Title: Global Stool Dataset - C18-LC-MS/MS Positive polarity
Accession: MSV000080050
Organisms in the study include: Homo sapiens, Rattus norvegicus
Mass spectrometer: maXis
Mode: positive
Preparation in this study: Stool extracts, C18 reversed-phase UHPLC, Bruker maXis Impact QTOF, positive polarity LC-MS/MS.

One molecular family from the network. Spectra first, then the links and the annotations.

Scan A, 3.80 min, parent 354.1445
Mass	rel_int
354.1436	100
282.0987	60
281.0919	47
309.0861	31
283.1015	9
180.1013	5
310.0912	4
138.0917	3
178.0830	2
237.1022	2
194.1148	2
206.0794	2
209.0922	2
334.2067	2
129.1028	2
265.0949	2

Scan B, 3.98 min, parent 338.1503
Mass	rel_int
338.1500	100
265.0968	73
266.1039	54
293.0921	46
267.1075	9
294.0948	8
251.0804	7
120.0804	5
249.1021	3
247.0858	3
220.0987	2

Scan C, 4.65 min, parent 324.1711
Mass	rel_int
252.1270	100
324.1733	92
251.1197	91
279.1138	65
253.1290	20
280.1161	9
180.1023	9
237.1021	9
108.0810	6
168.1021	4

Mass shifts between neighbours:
B vs C: delta m/z 13.9791, +O -H2
A vs B: delta m/z 15.9942, +O

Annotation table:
B: C19H19N3O3, [M+H]+: Zolpidem carboxylic acid or an isomer (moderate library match). c1cc(-c2nc3ccc(C)cn3c2CC(=O)N(C)C)ccc1C(=O)O. (Organoheterocyclic compounds > Azoles)
C: The ion is C19H22N3O2+. Class: Azoles.
A: C19H20N3O4+; most likely C19H19N3O4 as [M+H]+. No structure assigned.
